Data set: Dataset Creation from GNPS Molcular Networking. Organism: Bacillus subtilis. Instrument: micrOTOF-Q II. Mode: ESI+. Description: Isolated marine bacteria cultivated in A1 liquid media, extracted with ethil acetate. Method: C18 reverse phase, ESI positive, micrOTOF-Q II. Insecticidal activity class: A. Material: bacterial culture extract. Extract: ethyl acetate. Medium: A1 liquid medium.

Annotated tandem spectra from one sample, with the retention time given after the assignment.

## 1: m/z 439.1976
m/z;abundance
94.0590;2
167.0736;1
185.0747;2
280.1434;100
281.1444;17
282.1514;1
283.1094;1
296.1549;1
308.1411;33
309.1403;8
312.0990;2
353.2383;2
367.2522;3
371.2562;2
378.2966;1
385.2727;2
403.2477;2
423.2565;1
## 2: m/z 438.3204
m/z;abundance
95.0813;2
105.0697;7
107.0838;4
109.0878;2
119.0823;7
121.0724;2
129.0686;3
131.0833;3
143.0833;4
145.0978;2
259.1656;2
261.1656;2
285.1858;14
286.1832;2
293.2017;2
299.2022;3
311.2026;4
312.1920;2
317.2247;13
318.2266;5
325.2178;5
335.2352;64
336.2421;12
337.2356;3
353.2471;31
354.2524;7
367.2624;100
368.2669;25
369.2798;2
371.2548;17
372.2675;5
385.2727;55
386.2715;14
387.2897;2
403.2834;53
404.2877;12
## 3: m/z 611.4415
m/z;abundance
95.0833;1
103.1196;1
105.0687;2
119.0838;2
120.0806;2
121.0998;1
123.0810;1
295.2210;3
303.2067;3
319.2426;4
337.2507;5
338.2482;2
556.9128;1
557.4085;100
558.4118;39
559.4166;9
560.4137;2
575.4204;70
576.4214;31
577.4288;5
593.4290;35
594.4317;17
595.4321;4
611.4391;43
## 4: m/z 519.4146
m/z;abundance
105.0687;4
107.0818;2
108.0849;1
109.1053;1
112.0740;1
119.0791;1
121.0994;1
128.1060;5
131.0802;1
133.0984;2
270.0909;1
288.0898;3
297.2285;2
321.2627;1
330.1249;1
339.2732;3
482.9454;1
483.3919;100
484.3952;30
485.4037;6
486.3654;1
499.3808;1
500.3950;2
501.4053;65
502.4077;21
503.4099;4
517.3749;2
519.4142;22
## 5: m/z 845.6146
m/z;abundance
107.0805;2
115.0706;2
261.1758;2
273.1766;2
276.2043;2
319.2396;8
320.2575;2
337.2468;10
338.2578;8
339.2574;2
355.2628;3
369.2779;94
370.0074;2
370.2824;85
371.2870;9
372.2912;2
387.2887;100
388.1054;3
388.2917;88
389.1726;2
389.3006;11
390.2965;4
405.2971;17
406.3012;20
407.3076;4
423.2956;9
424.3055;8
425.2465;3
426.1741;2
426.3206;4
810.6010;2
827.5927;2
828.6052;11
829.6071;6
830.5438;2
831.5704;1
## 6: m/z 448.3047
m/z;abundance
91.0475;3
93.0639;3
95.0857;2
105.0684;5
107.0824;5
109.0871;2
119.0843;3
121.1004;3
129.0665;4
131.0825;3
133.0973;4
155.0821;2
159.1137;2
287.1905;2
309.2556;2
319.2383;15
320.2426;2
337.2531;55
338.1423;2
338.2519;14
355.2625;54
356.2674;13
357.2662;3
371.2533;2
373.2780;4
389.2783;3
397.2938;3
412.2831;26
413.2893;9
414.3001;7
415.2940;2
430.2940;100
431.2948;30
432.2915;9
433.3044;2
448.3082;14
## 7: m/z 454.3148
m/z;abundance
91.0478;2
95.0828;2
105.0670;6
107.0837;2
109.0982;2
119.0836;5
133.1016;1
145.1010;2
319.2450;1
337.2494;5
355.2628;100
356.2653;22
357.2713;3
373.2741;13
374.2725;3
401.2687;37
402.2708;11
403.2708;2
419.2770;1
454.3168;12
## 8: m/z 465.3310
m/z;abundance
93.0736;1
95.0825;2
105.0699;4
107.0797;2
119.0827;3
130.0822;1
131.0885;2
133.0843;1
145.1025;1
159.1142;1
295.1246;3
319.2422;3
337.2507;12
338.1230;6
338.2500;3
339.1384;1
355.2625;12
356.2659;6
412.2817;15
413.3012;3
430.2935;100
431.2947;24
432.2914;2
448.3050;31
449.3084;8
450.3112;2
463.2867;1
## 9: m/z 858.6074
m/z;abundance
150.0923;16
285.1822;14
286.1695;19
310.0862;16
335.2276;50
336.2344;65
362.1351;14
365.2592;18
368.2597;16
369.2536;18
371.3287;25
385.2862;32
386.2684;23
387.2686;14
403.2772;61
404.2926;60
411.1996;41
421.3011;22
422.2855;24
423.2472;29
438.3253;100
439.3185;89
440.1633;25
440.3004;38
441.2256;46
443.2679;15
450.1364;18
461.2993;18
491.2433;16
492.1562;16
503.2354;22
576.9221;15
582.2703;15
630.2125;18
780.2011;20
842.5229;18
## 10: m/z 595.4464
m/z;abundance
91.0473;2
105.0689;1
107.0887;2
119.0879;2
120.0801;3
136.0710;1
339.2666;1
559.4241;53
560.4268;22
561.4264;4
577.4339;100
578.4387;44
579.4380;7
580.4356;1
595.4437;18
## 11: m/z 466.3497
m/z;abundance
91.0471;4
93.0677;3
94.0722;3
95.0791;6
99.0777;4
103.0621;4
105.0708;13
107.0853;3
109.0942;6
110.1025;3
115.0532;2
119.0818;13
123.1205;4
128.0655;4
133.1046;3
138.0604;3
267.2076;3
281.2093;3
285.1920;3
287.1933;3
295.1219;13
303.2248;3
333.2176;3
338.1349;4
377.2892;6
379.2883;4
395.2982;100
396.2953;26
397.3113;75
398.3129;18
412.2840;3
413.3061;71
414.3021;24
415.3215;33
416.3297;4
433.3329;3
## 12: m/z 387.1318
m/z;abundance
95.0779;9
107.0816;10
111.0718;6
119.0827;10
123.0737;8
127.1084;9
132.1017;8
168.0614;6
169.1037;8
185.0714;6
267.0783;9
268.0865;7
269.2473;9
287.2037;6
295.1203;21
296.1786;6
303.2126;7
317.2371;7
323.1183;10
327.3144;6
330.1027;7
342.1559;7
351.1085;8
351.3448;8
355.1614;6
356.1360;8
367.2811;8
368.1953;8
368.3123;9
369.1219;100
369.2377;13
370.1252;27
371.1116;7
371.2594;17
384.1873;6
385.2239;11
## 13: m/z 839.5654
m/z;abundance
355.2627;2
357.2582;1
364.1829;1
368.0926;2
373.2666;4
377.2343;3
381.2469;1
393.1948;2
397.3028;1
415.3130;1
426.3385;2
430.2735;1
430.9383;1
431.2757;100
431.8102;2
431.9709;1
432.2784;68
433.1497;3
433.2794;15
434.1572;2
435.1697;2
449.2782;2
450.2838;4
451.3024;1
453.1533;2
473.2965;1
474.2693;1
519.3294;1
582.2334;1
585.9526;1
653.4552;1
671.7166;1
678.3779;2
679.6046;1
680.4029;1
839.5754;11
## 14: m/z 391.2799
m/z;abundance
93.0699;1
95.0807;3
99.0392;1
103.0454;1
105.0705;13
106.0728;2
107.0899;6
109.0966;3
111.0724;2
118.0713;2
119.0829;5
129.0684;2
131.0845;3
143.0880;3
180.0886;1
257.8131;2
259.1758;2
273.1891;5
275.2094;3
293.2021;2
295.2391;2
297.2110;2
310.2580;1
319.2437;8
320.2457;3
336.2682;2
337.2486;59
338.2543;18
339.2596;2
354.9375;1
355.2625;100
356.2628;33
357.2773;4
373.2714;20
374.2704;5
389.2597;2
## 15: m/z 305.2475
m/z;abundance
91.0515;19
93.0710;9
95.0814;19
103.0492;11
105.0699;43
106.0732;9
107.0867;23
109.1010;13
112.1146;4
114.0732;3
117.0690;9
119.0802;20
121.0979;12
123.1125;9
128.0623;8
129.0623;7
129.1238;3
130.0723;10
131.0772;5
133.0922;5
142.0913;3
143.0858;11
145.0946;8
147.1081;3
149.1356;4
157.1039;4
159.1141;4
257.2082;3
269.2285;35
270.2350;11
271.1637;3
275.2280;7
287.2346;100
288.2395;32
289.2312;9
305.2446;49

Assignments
1 (439.1976): Ion C23H27N4O5+, likely [M+H]+ of C23H26N4O5; structure open. Eluted at 16.3 min.
Fragment ions: m/z 280.1434 C17H18N3O+; m/z 308.1411 C18H18N3O2+
2 (438.3204): Ion C25H44NO5+, likely [M+NH4]+ of C25H40O5; structure open. Eluted at 18.6 min.
Fragment ions: m/z 105.0697 C8H9+; m/z 107.0838 C8H11+; m/z 325.2178 C22H29O2+; m/z 335.2352 C24H31O+; m/z 353.2471 C24H33O2+; m/z 367.2624 C25H35O2+; m/z 371.2548 C24H35O3+; m/z 385.2727 C25H37O3+; m/z 386.2715 C24H36NO3+; m/z 403.2834 C25H39O4+
Chance of each structure for C25H40O5 [M+NH4]+: COC(=O)CCC(C)C1CCC2C3C(=O)CC4CC(O)CCC4(C)C3CC(O)C12C (0.43); something else (0.57)
3 (611.4415): Ion C37H59N2O5+, likely [M+H]+ of C37H58N2O5; structure open. Eluted at 17.7 min.
Fragment ions: m/z 557.4085 C37H53N2O2+; m/z 575.4204 C37H55N2O3+; m/z 593.4290 C37H57N2O4+; m/z 611.4391 precursor
Chance of each structure for C37H58N2O5 [M+H]+: CC(CCC(=O)NCCCCCNC(=O)Cc1ccccc1)C1CCC2C3C(O)CC4CC(O)CCC4(C)C3CC(O)C12C (in silico) (0.15); Cc1ccc(C(=O)NCCCCCNC(=O)CCC(C)C2CCC3C4C(O)CC5CC(O)CCC5(C)C4CC(O)C23C)cc1 (in silico) (0.05); something else (0.80)
4 (519.4146): Ion C31H55N2O4+, likely [M+H]+ of C31H54N2O4; structure open. Eluted at 17.9 min.
Fragment ions: m/z 105.0687 C8H9+; m/z 128.1060 C7H14NO+; m/z 483.3919 C31H51N2O2+; m/z 501.4053 C31H53N2O3+; m/z 519.4142 precursor
Chance of each structure for C31H54N2O4 [M+H]+: CC(=O)NCCCCCNC(=O)CCC(C)C1CCC2C3CCC4CC(O)CCC4(C)C3CC(O)C12C (in silico) (0.16); something else (0.84)
5 (845.6146): The ion is C50H85O10+. Eluted at 20.4 min.
Fragment ions: m/z 319.2396 C24H31+; m/z 369.2779 C25H37O2+; m/z 387.2887 C25H39O3+; m/z 389.3006 C25H41O3+; m/z 405.2971 C25H41O4+; m/z 423.2956 C21H43O8+
6 (448.3047): The ion is C26H42NO5+. Eluted at 15.4 min.
Fragment ions: m/z 105.0684 C8H9+; m/z 319.2383 C24H31+; m/z 337.2531 C24H33O+; m/z 355.2625 C24H35O2+; m/z 412.2831 C26H38NO3+; m/z 430.2940 C26H40NO4+; m/z 448.3082 precursor
7 (454.3148): Ion C25H44NO6+, likely [M+NH4]+ of C25H40O6; structure open. Class: Steroids and steroid derivatives. Eluted at 19.5 min.
Fragment ions: m/z 119.0836 C9H11+; m/z 337.2494 C24H33O+; m/z 355.2628 C24H35O2+; m/z 373.2741 C24H37O3+; m/z 401.2687 C25H37O4+; m/z 454.3168 precursor
Chance of each structure for C25H40O6 [M+NH4]+: CC(CCC(=O)O)C1CCC2C3C(O)CC4CC(OC=O)CCC4(C)C3CC(O)C12C (in silico) (0.08); CC(CC(C(=O)O)C(=O)O)C1CCC2C3CCC4CC(O)CCC4(C)C3CC(O)C12C (0.06); something else (0.86)
8 (465.3310): Ion C26H45N2O5+, likely [M+NH4]+ of C26H41NO5; structure open. Class: Steroids and steroid derivatives. Eluted at 15.5 min.
Fragment ions: m/z 355.2625 C24H35O2+; m/z 412.2817 C26H38NO3+; m/z 430.2935 C26H40NO4+; m/z 448.3050 C26H42NO5+
9 (858.6074): Ion C50H84NO10+, likely [2M+NH4]+ of C25H40O5; structure open. This ion alone may not settle the call. Eluted at 18.7 min.
Fragment ions: m/z 150.0923 C9H12NO+; m/z 285.1822 C19H25O2+; m/z 310.0862 C21H12NO2+; m/z 362.1351 C22H20NO4+; m/z 369.2536 C28H33+; m/z 371.3287 C26H43O+; m/z 385.2862 C29H37+; m/z 386.2684 C24H36NO3+; m/z 404.2926 C28H38NO+; m/z 411.1996 C21H31O8+; m/z 423.2472 C27H35O4+; m/z 439.3185 C29H43O3+; m/z 440.3004 C24H42NO6+; m/z 441.2256 C26H33O6+; m/z 443.2679 C34H35+; m/z 461.2993 C31H41O3+
10 (595.4464): Ion C37H59N2O4+, likely [M+H]+ of C37H58N2O4; structure open. Eluted at 20.6 min.
Fragment ions: m/z 559.4241 C37H55N2O2+; m/z 577.4339 C37H57N2O3+; m/z 595.4437 precursor
Chance of each structure for C37H58N2O4 [M+H]+: CC(CCC(=O)NCCCCCNC(=O)Cc1ccccc1)C1CCC2C3CCC4CC(O)CCC4(C)C3CC(O)C12C (in silico) (0.14); something else (0.86)
11 (466.3497): The ion is C27H48NO5+. Eluted at 20.9 min.
Fragment ions: m/z 105.0708 C8H9+; m/z 413.3061 C27H41O3+; m/z 414.3021 C26H40NO3+
12 (387.1318): The ion is best explained as C16H16FN8O3+. Eluted at 19.1 min.
Fragment ions: m/z 119.0827 C4H11N2O2+; m/z 323.1183 C15H12FN8+; m/z 351.1085 C16H12FN8O+; m/z 369.1219 C16H14FN8O2+
13 (839.5654): The ion is C48H80NaO10+. Eluted at 16.7 min.
14 (391.2799): The ion is C24H39O4+. Possibly formed in the source. Eluted at 18.3 min.
Fragment ions: m/z 105.0705 C8H9+; m/z 319.2437 C24H31+; m/z 337.2486 C24H33O+; m/z 355.2625 C24H35O2+; m/z 373.2714 C24H37O3+
15 (305.2475): The ion is C20H33O2+. Eluted at 20.5 min.
Fragment ions: m/z 93.0710 C7H9+; m/z 105.0699 C8H9+; m/z 107.0867 C8H11+; m/z 109.1010 C8H13+; m/z 117.0690 C9H9+; m/z 143.0858 C11H11+; m/z 287.2346 C20H31O+; m/z 305.2446 precursor
